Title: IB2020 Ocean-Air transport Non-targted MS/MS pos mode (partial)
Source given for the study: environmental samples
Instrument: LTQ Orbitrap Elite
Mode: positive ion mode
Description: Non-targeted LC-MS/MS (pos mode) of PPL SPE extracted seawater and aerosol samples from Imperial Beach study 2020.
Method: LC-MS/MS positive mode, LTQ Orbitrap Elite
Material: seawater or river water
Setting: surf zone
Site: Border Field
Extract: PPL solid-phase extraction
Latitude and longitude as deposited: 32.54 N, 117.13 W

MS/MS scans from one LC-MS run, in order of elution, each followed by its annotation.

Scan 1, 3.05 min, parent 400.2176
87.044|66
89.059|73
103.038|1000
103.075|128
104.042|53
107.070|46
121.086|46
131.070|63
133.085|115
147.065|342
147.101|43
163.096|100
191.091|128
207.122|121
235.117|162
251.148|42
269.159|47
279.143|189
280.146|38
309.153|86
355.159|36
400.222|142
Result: Ion C16H34NO10+, likely [M+NH4]+ of C16H30O10; structure open. Likely class: Carboxylic acids and derivatives. (p = 0.92).
Peak assignments: 87.044 C4H7O2+ | 89.059 C4H9O2+ | 103.038 C4H7O3+ | 103.075 C5H11O2+ | 107.070 C4H11O3+ | 121.086 C5H13O3+ | 131.070 C6H11O3+ | 133.085 C6H13O3+ | 147.065 C6H11O4+ | 147.101 C7H15O3+ | 163.096 C7H15O4+ | 191.091 C8H15O5+ | 207.122 C9H19O5+ | 235.117 C10H19O6+ | 251.148 C11H23O6+ | 269.159 C11H25O7+ | 279.143 C12H23O7+ | 309.153 C13H25O8+ (loss of C3H9NO2)
Structure candidates for C16H30O10 [M+NH4]+, most likely first: COC(=O)CCOCCOCCOCCOCCOCCOCC(=O)O: 14% | CCOC(=O)COCCOCCOCCOCCOCCOCC(=O)O (in silico): 11% | other: 75%

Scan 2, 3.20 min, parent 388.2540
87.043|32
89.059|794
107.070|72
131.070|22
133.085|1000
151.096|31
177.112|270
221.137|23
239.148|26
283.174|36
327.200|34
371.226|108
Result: C16H34O9, seen as [M+NH4]+; assigned to Octaethylene glycol, OCCOCCOCCOCCOCCOCCOCCOCCO. Likely class: Organooxygen compounds. (p = 0.90).
Peak assignments: 89.059 C4H9O2+ | 107.070 C4H11O3+ | 133.085 C6H13O3+ | 177.112 C8H17O4+ | 371.226 C16H35O9+ (loss of NH3)
Structure candidates for C16H34O9 [M+NH4]+, most likely first: Octaethylene glycol, OCCOCCOCCOCCOCCOCCOCCOCCO: 90% | other: 10%

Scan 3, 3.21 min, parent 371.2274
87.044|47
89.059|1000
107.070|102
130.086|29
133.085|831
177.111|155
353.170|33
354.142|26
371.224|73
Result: Octaethylene glycol, OCCOCCOCCOCCOCCOCCOCCOCCO or a close isomer (C16H34O9, [M+H]+). Likely class: Organooxygen compounds. (p = 0.93).
Peak assignments: 87.044 C4H7O2+ | 89.059 C4H9O2+ | 107.070 C4H11O3+ | 133.085 C6H13O3+ | 177.111 C8H17O4+ | 371.224 C16H35O9+ precursor
Structure candidates for C16H34O9 [M+H]+, most likely first: Octaethylene glycol, OCCOCCOCCOCCOCCOCCOCCOCCO: 46% | other: 54%

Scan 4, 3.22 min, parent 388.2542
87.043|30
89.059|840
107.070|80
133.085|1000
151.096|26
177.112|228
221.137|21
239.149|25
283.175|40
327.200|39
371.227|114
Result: C16H34O9, seen as [M+NH4]+; assigned to Octaethylene glycol, OCCOCCOCCOCCOCCOCCOCCOCCO. Likely class: Organooxygen compounds. (p = 0.90).
Peak assignments: 89.059 C4H9O2+ | 107.070 C4H11O3+ | 133.085 C6H13O3+ | 177.112 C8H17O4+ | 283.175 C12H27O7+ | 371.227 C16H35O9+ (loss of NH3)
Structure candidates for C16H34O9 [M+NH4]+, most likely first: Octaethylene glycol, OCCOCCOCCOCCOCCOCCOCCOCCO: 90% | other: 10%

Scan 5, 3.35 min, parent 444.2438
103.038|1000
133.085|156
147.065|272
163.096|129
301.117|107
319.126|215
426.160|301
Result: Ion C18H38NO11+, likely [M+NH4]+ of C18H34O11; structure open. (p = 0.91).
Peak assignments: 103.038 C4H7O3+ | 133.085 C6H13O3+ | 147.065 C6H11O4+ | 163.096 C7H15O4+
Structure candidates for C18H34O11 [M+NH4]+, most likely first: CC(=O)OCCOCCOCCOCCOCCOCCOCCOCC(=O)O: 12% | other: 88%

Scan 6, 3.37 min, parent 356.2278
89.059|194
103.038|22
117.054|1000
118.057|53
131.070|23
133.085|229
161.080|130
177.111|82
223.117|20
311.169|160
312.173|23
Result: Ion C15H34NO8+, likely [M+NH4]+ of C15H30O8; structure open. (p = 0.96).
Peak assignments: 89.059 C4H9O2+ | 117.054 C5H9O3+ | 133.085 C6H13O3+ | 161.080 C7H13O4+ | 177.111 C8H17O4+ | 311.169 C13H27O8+ (loss of C2H7N)
Structure candidates for C15H30O8 [M+NH4]+, most likely first: CCOCCOCCOCCOCCOCCOCC(=O)OC: 30% | CCOC(=O)CCOCCOCCOCCOCCOCCO: 4% | other: 66%

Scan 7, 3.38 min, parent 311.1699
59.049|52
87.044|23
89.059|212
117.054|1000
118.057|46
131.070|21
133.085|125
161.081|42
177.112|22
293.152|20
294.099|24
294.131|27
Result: The ion is C13H27O8+. Likely class: Carboxylic acids and derivatives. (p = 1.00).
Peak assignments: 59.049 C3H7O+ | 89.059 C4H9O2+ | 117.054 C5H9O3+ | 133.085 C6H13O3+ | 161.081 C7H13O4+

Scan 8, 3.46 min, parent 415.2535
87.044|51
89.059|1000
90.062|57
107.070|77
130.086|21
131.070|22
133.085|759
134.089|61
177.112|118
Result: C18H38O10, [M+H]+: Nonaethylene glycol or an isomer (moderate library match). OCCOCCOCCOCCOCCOCCOCCOCCOCCO. Compound class: Organic oxygen compounds / Organooxygen compounds.
Peak assignments: 87.044 C4H7O2+ | 89.059 C4H9O2+ | 107.070 C4H11O3+ | 131.070 C6H11O3+ | 133.085 C6H13O3+ | 177.112 C8H17O4+

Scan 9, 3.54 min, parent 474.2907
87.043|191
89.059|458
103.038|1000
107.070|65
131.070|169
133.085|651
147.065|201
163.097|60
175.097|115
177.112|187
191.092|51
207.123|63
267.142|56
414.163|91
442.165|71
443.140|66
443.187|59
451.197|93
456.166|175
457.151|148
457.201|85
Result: Ion C20H44NO11+, likely [M+NH4]+ of C20H40O11; structure open. (p = 0.95).
Peak assignments: 87.043 C4H7O2+ | 89.059 C4H9O2+ | 103.038 C4H7O3+ | 107.070 C4H11O3+ | 131.070 C6H11O3+ | 133.085 C6H13O3+ | 147.065 C6H11O4+ | 175.097 C8H15O4+ | 177.112 C8H17O4+ | 267.142 C11H23O7+
Structure candidates for C20H40O11 [M+NH4]+, most likely first: CCOC(=O)COCCOCCOCCOCCOCCOCCOCCOCCO (in silico): 19% | other: 81%

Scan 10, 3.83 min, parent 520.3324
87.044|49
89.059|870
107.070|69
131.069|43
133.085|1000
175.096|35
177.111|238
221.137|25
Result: Level 2: undecaethylene glycol | C22H46O12 | [M+NH4]+ | OCCOCCOCCOCCOCCOCCOCCOCCOCCOCCOCCO. Compound class: Organic oxygen compounds > Organooxygen compounds.
Peak assignments: 87.044 C4H7O2+ | 89.059 C4H9O2+ | 131.069 C6H11O3+ | 133.085 C6H13O3+ | 175.096 C8H15O4+ | 177.111 C8H17O4+ | 221.137 C10H21O5+

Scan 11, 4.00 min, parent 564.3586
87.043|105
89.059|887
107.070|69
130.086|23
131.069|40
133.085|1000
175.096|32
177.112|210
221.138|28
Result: C24H50O13, [M+NH4]+: dodecaethylene glycol or an isomer (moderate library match). OCCOCCOCCOCCOCCOCCOCCOCCOCCOCCOCCOCCO. (Organic oxygen compounds / Organooxygen compounds).
Peak assignments: 87.043 C4H7O2+ | 89.059 C4H9O2+ | 131.069 C6H11O3+ | 133.085 C6H13O3+ | 175.096 C8H15O4+ | 177.112 C8H17O4+ | 221.138 C10H21O5+

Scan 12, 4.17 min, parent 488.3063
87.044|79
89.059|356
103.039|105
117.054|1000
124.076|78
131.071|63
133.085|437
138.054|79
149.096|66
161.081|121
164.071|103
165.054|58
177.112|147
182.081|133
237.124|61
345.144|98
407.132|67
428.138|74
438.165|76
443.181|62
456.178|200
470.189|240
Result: Ion C21H46NO11+, likely [M+NH4]+ of C21H42O11; structure open. (p = 0.94).
Peak assignments: 87.044 C4H7O2+ | 89.059 C4H9O2+ | 103.039 C4H7O3+ | 117.054 C5H9O3+ | 131.071 C6H11O3+ | 133.085 C6H13O3+ | 149.096 C10H13O+ | 164.071 C9H10NO2+ | 165.054 C9H9O3+ | 177.112 C8H17O4+ | 182.081 C9H12NO3+
Structure candidates for C21H42O11 [M+NH4]+, most likely first: CCOC(=O)CCOCCOCCOCCOCCOCCOCCOCCOCCO: 12% | CCOCCOCCOCCOCCOCCOCCOCCOCCOCC(=O)OC: 12% | other: 76%

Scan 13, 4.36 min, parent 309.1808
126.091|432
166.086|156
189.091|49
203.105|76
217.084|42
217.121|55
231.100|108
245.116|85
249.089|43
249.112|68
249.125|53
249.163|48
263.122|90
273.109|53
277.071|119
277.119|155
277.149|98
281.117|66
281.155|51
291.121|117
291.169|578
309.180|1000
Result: The ion is C16H25N2O4+. (p = 0.96).
Peak assignments: 126.091 C7H12NO+ | 166.086 C9H12NO2+ | 189.091 C12H13O2+ | 203.105 C13H15O2+ | 217.084 C13H13O3+ (loss of C3H12N2O) | 217.121 C14H17O2+ (loss of C2H8N2O2) | 231.100 C14H15O3+ (loss of C2H10N2O) | 245.116 C15H17O3+ (loss of CH8N2O) | 249.112 C14H17O4+ (loss of C2H8N2) | 291.169 C16H23N2O3+ (loss of H2O) | 309.180 C16H25N2O4+ precursor

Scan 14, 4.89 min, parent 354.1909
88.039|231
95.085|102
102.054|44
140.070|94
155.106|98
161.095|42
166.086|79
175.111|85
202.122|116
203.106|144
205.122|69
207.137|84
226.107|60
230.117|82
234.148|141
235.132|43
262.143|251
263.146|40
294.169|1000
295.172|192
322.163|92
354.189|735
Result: Ion C18H28NO6+, likely [M+H]+ of C18H27NO6; structure open. (p = 0.95).
Peak assignments: 88.039 C3H6NO2+ | 95.085 C7H11+ | 102.054 C4H8NO2+ | 140.070 C7H10NO2+ | 155.106 C9H15O2+ | 161.095 C11H13O+ | 166.086 C9H12NO2+ | 175.111 C12H15O+ | 202.122 C13H16NO+ | 203.106 C13H15O2+ | 205.122 C13H17O2+ | 207.137 C13H19O2+ | 226.107 C11H16NO4+ | 234.148 C14H20NO2+ | 235.132 C14H19O3+ | 262.143 C15H20NO3+ (loss of C3H8O3) | 294.169 C16H24NO4+ (loss of C2H4O2) | 322.163 C17H24NO5+ (loss of CH4O) | 354.189 C18H28NO6+ precursor
Structure candidates for C18H27NO6 [M+H]+, most likely first: COC(=O)CC1C(C(C)=CC=CC(C)C(=O)OC)CNC1C(=O)OC (in silico): 14% | other: 86%

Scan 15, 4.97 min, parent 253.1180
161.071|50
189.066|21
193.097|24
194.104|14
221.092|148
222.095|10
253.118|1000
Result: Ion C12H17N2O4+, likely [M+H]+ of C12H16N2O4; structure open. Likely class: Benzene and substituted derivatives. (p = 0.98).
Peak assignments: 161.071 C9H9N2O+ (loss of C3H8O3) | 189.066 C10H9N2O2+ (loss of C2H8O2) | 193.097 C10H13N2O2+ (loss of C2H4O2) | 221.092 C11H13N2O3+ (loss of CH4O) | 253.118 C12H17N2O4+ precursor
Structure candidates for C12H16N2O4 [M+H]+, most likely first: COC(=O)Nc1cc(C)c(NC(=O)OC)cc1C (in silico): 11% | methyl 3-[5-(3-methoxy-3-oxopropyl)pyrazin-2-yl]propanoate, COC(=O)CCc1cnc(CCC(=O)OC)cn1: 7% | COC(=O)CCc1cnc(CCC(=O)OC)nc1: 3% | other: 79%

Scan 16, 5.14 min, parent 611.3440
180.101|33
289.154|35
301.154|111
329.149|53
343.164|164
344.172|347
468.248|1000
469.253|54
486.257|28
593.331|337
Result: Ion C33H47N4O7+, likely [M+H]+ of C33H46N4O7; structure open. Likely class: Tetrapyrroles and derivatives. (p = 0.93).
Peak assignments: 301.154 C17H21N2O3+ | 329.149 C18H21N2O4+ | 343.164 C19H23N2O4+ | 344.172 C19H24N2O4+• | 468.248 C26H34N3O5+ | 593.331 C33H45N4O6+ (loss of H2O)

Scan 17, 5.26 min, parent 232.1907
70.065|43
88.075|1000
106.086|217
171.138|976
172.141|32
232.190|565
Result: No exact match. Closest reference: Lauryl diethanolamide, CCCCCCCCCCCC(=O)N(CCO)CCO ([M+H]+ 288.2533), shifted by -56.0626 (-C4H8). 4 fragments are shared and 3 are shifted. That gives C12H25NO3 ([M+H]+). Probably C4H8 fewer (shorter chain); the site is not known. The formula is firmer than the structure.
Peak assignments: 70.065 C4H8N+ | 88.075 C4H10NO+ | 106.086 C4H12NO2+ | 171.138 C10H19O2+ (loss of C2H7NO) | 232.190 C12H26NO3+ precursor

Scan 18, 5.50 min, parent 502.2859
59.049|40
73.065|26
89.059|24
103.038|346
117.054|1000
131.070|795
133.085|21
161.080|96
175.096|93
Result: Ion C21H44NO12+, likely [M+NH4]+ of C21H40O12; structure open. Likely class: Carboxylic acids and derivatives. (p = 0.99).
Peak assignments: 103.038 C4H7O3+ | 117.054 C5H9O3+ | 131.070 C6H11O3+ | 161.080 C7H13O4+ | 175.096 C8H15O4+
Structure candidates for C21H40O12 [M+NH4]+, most likely first: CCOC(=O)COCCOCCOCCOCCOCCOCCOCCOCC(=O)OC (in silico): 20% | other: 80%

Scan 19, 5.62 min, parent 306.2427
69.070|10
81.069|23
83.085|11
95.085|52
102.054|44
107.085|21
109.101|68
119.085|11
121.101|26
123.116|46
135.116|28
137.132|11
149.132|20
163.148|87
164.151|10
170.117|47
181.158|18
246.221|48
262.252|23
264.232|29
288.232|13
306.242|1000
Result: The ion is C19H32NO2+. (p = 0.99).
Peak assignments: 69.070 C5H9+ | 81.069 C6H9+ | 83.085 C6H11+ | 95.085 C7H11+ | 102.054 C4H8NO2+ | 107.085 C8H11+ | 109.101 C8H13+ | 119.085 C9H11+ | 121.101 C9H13+ | 123.116 C9H15+ | 135.116 C10H15+ | 137.132 C10H17+ | 149.132 C11H17+ | 163.148 C12H19+ | 170.117 C9H16NO2+ | 181.158 C12H21O+ | 246.221 C17H28N+ (loss of C2H4O2) | 262.252 C18H32N+ (loss of CO2) | 264.232 C17H30NO+ (loss of C2H2O) | 288.232 C19H30NO+ (loss of H2O) | 306.242 C19H32NO2+ precursor

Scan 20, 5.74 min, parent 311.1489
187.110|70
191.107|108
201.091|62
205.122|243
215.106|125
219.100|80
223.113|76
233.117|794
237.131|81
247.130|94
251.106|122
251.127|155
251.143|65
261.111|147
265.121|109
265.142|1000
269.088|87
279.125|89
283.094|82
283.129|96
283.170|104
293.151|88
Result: Ion C16H23O6+, likely [M+H]+ of C16H22O6; structure open. (p = 0.91).
Peak assignments: 187.110 C13H15O+ | 191.107 C12H15O2+ | 201.091 C13H13O2+ | 205.122 C13H17O2+ | 215.106 C14H15O2+ (loss of C2H8O4) | 219.100 C13H15O3+ (loss of C3H8O3) | 233.117 C14H17O3+ (loss of C2H6O3) | 251.127 C14H19O4+ (loss of C2H4O2) | 261.111 C15H17O4+ (loss of CH6O2) | 265.142 C15H21O4+ (loss of CH2O2)

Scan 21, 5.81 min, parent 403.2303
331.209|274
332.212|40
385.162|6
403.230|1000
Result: Ion C18H36NaO8+, likely [M+Na]+ of C18H36O8; structure open. (p = 0.98).
Peak assignments: 331.209 C15H32NaO6+ (loss of C3H4O2) | 403.230 C18H36NaO8+ precursor
Structure candidates for C18H36O8 [M+Na]+, most likely first: CCC(C)COCCOCCOCCOCCOCCOCCC(=O)O: 29% | CC(O)COC(C)COC(C)COC(C)COC(C)COCCC(=O)O: 17% | CCCCCOCCOCCOCCOCCOCCOCCC(=O)O: 11% | other: 43%

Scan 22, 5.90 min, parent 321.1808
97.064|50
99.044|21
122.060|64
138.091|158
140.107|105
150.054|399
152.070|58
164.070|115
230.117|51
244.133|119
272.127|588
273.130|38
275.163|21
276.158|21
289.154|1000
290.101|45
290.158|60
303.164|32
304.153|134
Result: The ion is C17H25N2O4+. (p = 0.99).
Peak assignments: 97.064 C6H9O+ | 122.060 C7H8NO+ | 138.091 C8H12NO+ | 140.107 C8H14NO+ | 150.054 C8H8NO2+ | 152.070 C8H10NO2+ | 164.070 C9H10NO2+ | 230.117 C14H16NO2+ (loss of C3H9NO2) | 244.133 C15H18NO2+ (loss of C2H7NO2) | 272.127 C16H18NO3+ (loss of CH7NO) | 289.154 C16H21N2O3+ (loss of CH4O) | 304.153 C17H22NO4+ (loss of NH3)

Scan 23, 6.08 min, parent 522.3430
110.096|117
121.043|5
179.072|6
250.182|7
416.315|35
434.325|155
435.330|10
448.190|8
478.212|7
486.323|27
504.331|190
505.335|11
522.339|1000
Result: Ion formula probably C29H48NO7+. (p = 0.70).
Peak assignments: 110.096 C7H12N+ | 416.315 C26H42NO3+ | 434.325 C26H44NO4+ (loss of C3H4O3) | 504.331 C29H46NO6+ (loss of H2O) | 522.339 C29H48NO7+ precursor

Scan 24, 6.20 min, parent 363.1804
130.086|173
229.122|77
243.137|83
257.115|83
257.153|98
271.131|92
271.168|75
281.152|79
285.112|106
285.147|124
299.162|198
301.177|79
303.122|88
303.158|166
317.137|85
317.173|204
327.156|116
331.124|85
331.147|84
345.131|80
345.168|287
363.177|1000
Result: Ion C20H27O6+, likely [M+H]+ of C20H26O6; structure open. (p = 0.95).
Peak assignments: 229.122 C15H17O2+ | 243.137 C16H19O2+ | 257.153 C17H21O2+ | 271.168 C18H23O2+ (loss of C2H4O4) | 281.152 C19H21O2+ (loss of CH6O4) | 285.112 C17H17O4+ (loss of C3H10O2) | 285.147 C18H21O3+ (loss of C2H6O3) | 299.162 C19H23O3+ (loss of CH2O2 + H2O) | 303.122 C17H19O5+ (loss of C3H8O) | 303.158 C18H23O4+ (loss of C2H4O2) | 317.137 C18H21O5+ (loss of C2H6O) | 345.168 C20H25O5+ (loss of H2O) | 363.177 C20H27O6+ precursor

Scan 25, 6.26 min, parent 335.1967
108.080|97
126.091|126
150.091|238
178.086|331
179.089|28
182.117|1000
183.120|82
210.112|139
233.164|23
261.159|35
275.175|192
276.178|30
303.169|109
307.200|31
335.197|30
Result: Ion C18H27N2O4+, likely [M+H]+ of C18H26N2O4; structure open. (p = 0.85).
Peak assignments: 108.080 C7H10N+ | 126.091 C7H12NO+ | 150.091 C9H12NO+ | 178.086 C10H12NO2+ | 182.117 C10H16NO2+ | 210.112 C11H16NO3+ | 275.175 C16H23N2O2+ (loss of C2H4O2) | 303.169 C17H23N2O3+ (loss of CH4O) | 335.197 C18H27N2O4+ precursor
